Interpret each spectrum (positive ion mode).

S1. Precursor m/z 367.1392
367.138 100 precursor
349.166 29
349.129 61 C18H21O7+
331.155 33
331.118 37 C18H19O6+
321.135 37 C17H21O6+
303.123 50 C17H19O5+
275.128 36 C16H19O4+
257.117 38 C16H17O3+
215.108 33 C14H15O2+
Best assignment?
Ion C18H23O8+, likely [M+H]+ of C18H22O8; structure open. RT = 4.8 min

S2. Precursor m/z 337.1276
337.127 100 precursor
319.156 21
319.119 32 C17H19O6+
301.143 20
301.108 13 C17H17O5+
291.123 19 C16H19O5+
273.145 16
273.113 20 C16H17O4+
231.102 13 C14H15O3+
227.107 14 C15H15O2+
What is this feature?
Ion formula C17H21O7+; adduct and structure open. RT = 4.5 min

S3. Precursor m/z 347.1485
347.148 100 precursor
329.175 14
329.139 16 C19H21O5+
301.176 6
301.143 19 C18H21O4+
283.169 11
269.116 6
257.154 9 C17H21O2+
255.138 9 C17H19O2+
241.123 9 C16H17O2+
Identity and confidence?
Ion formula C19H23O6+; adduct and structure open. RT = 5.8 min

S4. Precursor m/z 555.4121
555.412 70 precursor
537.401 14 C29H53N4O5+
454.328 24 C24H44N3O5+
358.271 13 C18H36N3O4+
341.244 37 C18H33N2O4+
340.260 12 C18H34N3O3+
245.186 9 C12H25N2O3+
228.160 54 C12H22NO3+
209.165 11 C12H21N2O+
114.092 100 C6H12NO+
Identity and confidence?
Ion C29H55N4O6+, likely [M+H]+ of C29H54N4O6; structure open. RT = 6.2 min.
Candidates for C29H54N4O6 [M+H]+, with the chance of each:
  CCCCC(=O)NCCCCCC(=O)NCCCCCC(=O)NCCCCCC(=O)NCCCCCC(=O)O (in silico): 16%
  not listed: 84%

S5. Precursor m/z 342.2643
342.265 100 precursor
325.165 2
307.154 4
265.145 1
261.149 1
203.128 2 C10H19O4+
140.144 11 C9H18N+
123.117 17 C9H15+
84.081 3 C5H10N+
81.070 9 C6H9+
Identity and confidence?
Ion formula C19H36NO4+; adduct and structure open. Class: Fatty Acyls. RT = 6.3 min

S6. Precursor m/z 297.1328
297.135 50 precursor
279.123 60 C15H19O5+
261.113 34 C15H17O4+
251.128 72 C14H19O4+
233.118 100 C14H17O3+
232.928 26
215.106 28 C14H15O2+
205.123 46 C13H17O2+
191.107 29 C12H15O2+
187.112 23 C13H15O+
Which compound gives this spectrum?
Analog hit: a known compound | CC1C(=O)OC2C1CCC1(C)C(=O)C(=O)C(O)C(C)C21 | [M+H]+ | delta +15.9949 | +O. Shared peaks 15, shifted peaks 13. That gives C15H20O6 ([M+H]+). Treat the relationship as a lead only. RT = 5.4 min

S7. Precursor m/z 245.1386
245.138 65 precursor
227.128 34 C12H19O4+
189.112 69 C9H17O4+
171.102 18 C9H15O3+
135.081 14 C9H11O+
125.096 100 C8H13O+
107.086 19 C8H11+
97.101 81 C7H13+
83.086 16 C6H11+
81.070 9 C6H9+
What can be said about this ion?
Ion formula C12H21O5+; adduct and structure open. RT = 5.1 min

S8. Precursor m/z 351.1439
351.142 100 precursor
333.171 23
333.133 36 C18H21O6+
315.122 16 C18H19O5+
305.138 18 C17H21O5+
287.164 14
287.128 26 C17H19O4+
245.118 11 C15H17O3+
241.123 16 C16H17O2+
199.112 11 C14H15O+
What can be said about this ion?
Ion C18H23O7+, likely [M+H]+ of C18H22O7; structure open. RT = 5.4 min.
Candidates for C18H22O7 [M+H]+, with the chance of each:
  CCc1oc(=O)cc2c1CC1OC(=O)C3(C)C(O)C(O)C(O)C2(C)C13: 15%
  CC(C)C1OC(=O)C2=C1C(O)C1OC(=O)C3(C)C(O)C4OC4C2(C)C13: 10%
  CC1C(=O)OC2CC34C5CC(C(C)(C)C)C3C(=O)OC4(C(=O)O5)C21O: 7%
  CC(O)C1OC(=O)C=C2C3(C)C(O)CCC4(C)C(=O)OC(C43)C3OC213: 5%
  not listed: 63%

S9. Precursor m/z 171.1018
125.096 43 C8H13O+
111.080 15 C7H11O+
107.086 30 C8H11+
100.112 13
97.101 100 C7H13+
89.071 40
88.953 30
83.086 66 C6H11+
81.070 20 C6H9+
79.055 21 C6H7+
What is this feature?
Ion formula C9H15O3+; adduct and structure open. RT = 5.4 min

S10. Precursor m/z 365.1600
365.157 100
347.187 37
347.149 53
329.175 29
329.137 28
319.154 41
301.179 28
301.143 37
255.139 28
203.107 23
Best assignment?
Unassigned. RT = 6.2 min

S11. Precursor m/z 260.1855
225.150 24 C13H21O3+
215.164 44 C12H23O3+
207.139 33 C13H19O2+
197.154 26 C12H21O2+
179.143 31 C12H19O+
161.133 81 C12H17+
161.081 67 C7H13O4+
143.070 100 C7H11O3+
95.086 30 C7H11+
81.070 26 C6H9+
Identity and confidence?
Ion formula C13H26NO4+; adduct and structure open. RT = 6.1 min

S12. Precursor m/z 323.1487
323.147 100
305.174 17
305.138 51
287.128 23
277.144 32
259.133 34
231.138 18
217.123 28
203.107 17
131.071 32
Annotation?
Unassigned. RT = 5.6 min

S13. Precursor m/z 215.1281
215.128 100 precursor
197.117 8
179.107 11
161.096 15
151.112 52 C10H15O+
133.101 92 C10H13+
109.101 20 C8H13+
107.086 10 C8H11+
105.070 10 C8H9+
91.054 17 C7H7+
What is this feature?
Tentative: 2-Undecenedioic acid (C11H18O4, [M+H]+), O=C(O)C=CCCCCCCCC(=O)O, or a close isomer. Class: Lipids and lipid-like molecules > Fatty Acyls. RT = 6.0 min

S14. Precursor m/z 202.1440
185.118 29
167.107 100 C10H15O2+
149.096 78 C10H13O+
131.086 8 C10H11+
125.096 11 C8H13O+
121.101 11 C9H13+
107.086 26 C8H11+
105.070 4 C8H9+
93.070 5 C7H9+
79.055 3 C6H7+
Best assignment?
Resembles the [M+NH4]+ spectrum of a known compound (CC(C)(O)C1CC=C(CCO)C(O)C1, m/z 218.1751); the precursor differs by -CH4. (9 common, 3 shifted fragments) Likely C10H16O3, observed as [M+NH4]+. The link is tentative. RT = 4.9 min

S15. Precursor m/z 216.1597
198.149 100 C11H20NO2+
181.122 5 C11H17O2+
180.139 8 C11H18NO+
170.154 8 C10H20NO+
163.112 4 C11H15O+
153.128 13 C10H17O+
152.144 18 C10H18N+
135.117 21 C10H15+
107.086 4 C8H11+
97.065 6 C6H9O+
What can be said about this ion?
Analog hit: a known compound | CCCC(C)CC(CN)CC(=O)O | [M+H]+ | delta +27.9949 | +CO. (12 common, 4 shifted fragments) Formula C11H21NO3, [M+H]+. The formula is firmer than the structure. RT = 5.9 min

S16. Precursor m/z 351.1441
351.144 100 precursor
333.172 14
333.134 32 C18H21O6+
315.123 20 C18H19O5+
305.139 22 C17H21O5+
287.128 32 C17H19O4+
269.118 17 C17H17O3+
259.133 18 C16H19O3+
245.118 14 C15H17O3+
241.122 17 C16H17O2+
Best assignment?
Ion C18H23O7+, likely [M+H]+ of C18H22O7; structure open. RT = 4.7 min

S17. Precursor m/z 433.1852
433.189 100 precursor
415.177 29 C23H27O7+
415.130 8
369.172 21 C22H25O5+
267.136 8
197.097 7 C14H13O+
159.081 9 C11H11O+
149.024 9 C8H5O3+
121.101 10 C9H13+
109.065 11 C7H9O+
What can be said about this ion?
Level 4: C23H28O8 | [M+H]+. RT = 5.8 min

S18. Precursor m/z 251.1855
251.185 24 precursor
233.118 5
205.123 5
205.087 4
175.133 15 C9H19O3+
159.117 4
145.102 4
135.102 4 C6H15O3+
117.091 100 C6H13O2+
99.081 6 C6H11O+
Identity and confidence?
Ion C12H27O5+, likely [M+H]+ of C12H26O5; structure open. RT = 4.6 min

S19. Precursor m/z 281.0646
281.065 27 precursor
263.128 6
235.133 3
221.992 100 C10H9BrN+
217.123 3
143.073 10 C10H9N+•
Identity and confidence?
Ion formula C13H18BrN2+; adduct and structure open. RT = 5.5 min.
Candidates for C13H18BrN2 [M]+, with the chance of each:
  2-(5-bromo-1H-indol-3-yl)ethyl-trimethylazanium, C[N+](C)(C)CCc1c[nH]c2ccc(Br)cc12: 7%
  C[N+](C)(C)CCc1c[nH]c2cc(Br)ccc12 (in silico): 6%
  not listed: 87%

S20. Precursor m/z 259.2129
259.213 100 precursor
242.186 10 C12H24N3O2+
242.147 15
224.137 12
210.161 35 C11H20N3O+
200.165 33 C11H22NO2+
168.139 92 C10H18NO+
114.128 16 C7H16N+
114.066 96 C4H8N3O+
84.045 11 C4H6NO+
Best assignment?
Ion C12H27N4O2+, likely [M+H]+ of C12H26N4O2; structure open. RT = 5.2 min

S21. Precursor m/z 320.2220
320.222 100 precursor
302.210 5
278.211 21 C17H28NO2+
260.201 19 C17H26NO+
242.191 5 C17H24N+
152.107 3 C9H14NO+
137.096 3 C9H13O+
110.097 9 C7H12N+
96.081 3 C6H10N+
93.070 3 C7H9+
Which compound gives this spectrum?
Ion formula C19H30NO3+; adduct and structure open. RT = 4.6 min

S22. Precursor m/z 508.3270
508.328 100 precursor
490.316 50 C28H44NO6+
490.246 2
472.305 14 C28H42NO5+
434.326 12 C26H44NO4+
416.315 4 C26H42NO3+
133.086 5
110.097 50 C7H12N+
93.070 2 C7H9+
89.060 5
Identity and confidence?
Ion formula C28H46NO7+; adduct and structure open. RT = 6.3 min

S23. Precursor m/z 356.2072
339.144 25
321.170 100 C18H25O5+
321.133 48
303.159 63 C18H23O4+
303.122 26
293.138 27 C16H21O5+
277.143 83 C16H21O4+
261.148 46 C16H21O3+
249.185 22 C16H25O2+
161.096 23 C11H13O+
Which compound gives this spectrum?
Ion C18H30NO6+, likely [M+NH4]+ of C18H26O6; structure open. RT = 5.8 min

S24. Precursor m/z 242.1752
242.174 30 precursor
225.149 24 C13H21O3+
207.138 40 C13H19O2+
189.128 44 C13H17O+
179.143 65 C12H19O+
171.117 21 C13H15+
161.133 100 C12H17+
119.086 23 C9H11+
95.086 22 C7H11+
81.070 19 C6H9+
Annotation?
Ion formula C13H24NO3+; adduct and structure open. RT = 6.5 min

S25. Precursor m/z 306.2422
306.242 100 precursor
264.231 5
170.118 7 C9H16NO2+
163.148 14 C12H19+
121.101 5 C9H13+
109.101 12 C8H13+
107.086 7 C8H11+
102.055 6 C4H8NO2+
95.086 11 C7H11+
81.070 5 C6H9+
Best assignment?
Ion formula C19H32NO2+; adduct and structure open. RT = 6.5 min

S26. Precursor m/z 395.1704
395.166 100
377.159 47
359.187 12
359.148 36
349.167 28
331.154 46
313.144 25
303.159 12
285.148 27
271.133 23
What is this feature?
Not annotated. RT = 6.2 min

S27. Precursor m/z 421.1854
421.187 100 precursor
403.175 38 C22H27O7+
375.183 10
361.165 9 C20H25O6+
357.170 26 C21H25O5+
339.159 26 C21H23O4+
321.149 12 C21H21O3+
311.164 12 C20H23O3+
157.102 10 C12H13+
83.049 11 C5H7O+
Best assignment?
Ion C22H29O8+, likely [M+H]+ of C22H28O8; structure open. RT = 5.8 min

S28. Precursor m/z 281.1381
281.138 100 precursor
263.163 10
263.128 50 C15H19O4+
235.133 35 C14H19O3+
217.123 63 C14H17O2+
189.128 16 C13H17O+
175.112 11 C12H15O+
151.076 26 C9H11O2+
135.081 13 C9H11O+
105.070 13 C8H9+
What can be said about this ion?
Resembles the [M+H]+ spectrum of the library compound (CC(C(=O)O)=C1CCC2(C)CCC(=O)C(C)C2C1=O, m/z 265.1434); the precursor differs by +O. 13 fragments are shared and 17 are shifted. That gives C15H20O5 ([M+H]+). The link is tentative. RT = 6.4 min

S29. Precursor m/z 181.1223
181.122 35 precursor
163.112 36 C11H15O+
145.101 30 C11H13+
139.112 16 C9H15O+
123.081 41 C8H11O+
121.101 100 C9H13+
119.086 48 C9H11+
105.070 22 C8H9+
97.065 25 C6H9O+
93.070 23 C7H9+
Which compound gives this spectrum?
Ion formula C11H17O2+; adduct and structure open. May be an in-source fragment. RT = 6.1 min

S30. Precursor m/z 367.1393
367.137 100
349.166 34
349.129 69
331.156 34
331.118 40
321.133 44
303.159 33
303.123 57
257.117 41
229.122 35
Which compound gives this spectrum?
Unknown. RT = 5.0 min

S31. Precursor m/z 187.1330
187.133 24 precursor
151.112 9 C10H15O+
141.127 6 C9H17O+
133.101 33 C10H13+
123.117 100 C9H15+
111.081 8
109.101 9 C8H13+
93.070 14 C7H9+
83.086 24 C6H11+
81.070 42 C6H9+
What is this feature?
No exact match. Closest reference: 3-hydroxy-8-undecenoic acid, CCC=CCCCCC(O)CC(=O)O ([M+H]+ 201.1485), shifted by -14.0157 (-CH2). (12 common, 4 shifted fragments) Likely C10H18O3, observed as [M+H]+. The scaffold is a hypothesis. RT = 6.4 min

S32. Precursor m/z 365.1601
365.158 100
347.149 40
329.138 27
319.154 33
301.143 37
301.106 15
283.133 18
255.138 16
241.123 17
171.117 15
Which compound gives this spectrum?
No annotation. RT = 5.3 min

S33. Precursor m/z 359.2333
359.233 100 precursor
205.134 64 C12H17N2O+
176.107 12 C11H14NO+
164.107 18 C10H14NO+
161.096 18 C11H13O+
149.096 20 C10H13O+
135.081 15 C9H11O+
133.101 15 C10H13+
122.097 14 C8H12N+
107.086 12 C8H11+
Best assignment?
Ion formula C21H31N2O3+; adduct and structure open. RT = 5.5 min

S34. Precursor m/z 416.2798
416.282 100 precursor
398.270 29 C25H36NO3+
381.154 8
380.259 5 C25H34NO2+
375.145 5
363.145 4
345.133 4
335.150 4
274.216 16 C18H28NO+
190.159 14 C13H20N+
What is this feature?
Ion C25H38NO4+, likely [M+H]+ of C25H37NO4; structure open. RT = 5.5 min.
Candidates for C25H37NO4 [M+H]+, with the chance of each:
  Phomacin C, CC1=CC2C=C(C)C(C)C3C(CC(C)C)NC(=O)C23C(=O)C=CC(O)CC(CO)C1: 9%
  Cytochrysin B, CC1=CC2C=C(C)C(C)C3C(CC(C)C)NC(=O)C23OC(=O)C=CC(O)CC(C)C1: 4%
  not listed: 87%

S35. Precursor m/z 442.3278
442.328 38 precursor
424.318 13 C23H42N3O4+
358.271 9 C18H36N3O4+
341.244 30 C18H33N2O4+
340.260 9 C18H34N3O3+
245.186 11 C12H25N2O3+
228.160 40 C12H22NO3+
227.176 11 C12H23N2O2+
209.165 5 C12H21N2O+
114.092 100 C6H12NO+
Best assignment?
Ion C23H44N3O5+, likely [M+H]+ of C23H43N3O5; structure open. RT = 6.0 min

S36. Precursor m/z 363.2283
363.229 100 precursor
345.218 48 C20H29N2O3+
345.135 7
327.207 4 C20H27N2O2+
327.123 4
317.139 4
299.128 5
257.118 4
149.024 17 C8H5O3+
109.076 4 C6H9N2+
Annotation?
Ion formula probably C20H31N2O4+. RT = 4.5 min

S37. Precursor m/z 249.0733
249.074 100 precursor
231.139 4
231.100 3
203.107 4
161.096 14
157.101 2
145.100 3
143.086 2
131.086 2 C10H11+
119.086 3 C9H11+
What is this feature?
Ion C11H14NaO5+, likely [M+Na]+ of C11H14O5; structure open. This ion alone may not settle the call. RT = 5.9 min

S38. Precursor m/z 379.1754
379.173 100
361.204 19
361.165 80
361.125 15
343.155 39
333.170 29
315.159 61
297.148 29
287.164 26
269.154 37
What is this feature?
No confident match or formula. RT = 6.5 min

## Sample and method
Source given for the study: environmental samples
MS platform: Q-Exactive
Preparation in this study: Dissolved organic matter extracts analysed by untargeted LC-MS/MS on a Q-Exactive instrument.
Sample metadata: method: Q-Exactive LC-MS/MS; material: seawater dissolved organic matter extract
Data set: DOM Scripps Pier - 02162016
MassIVE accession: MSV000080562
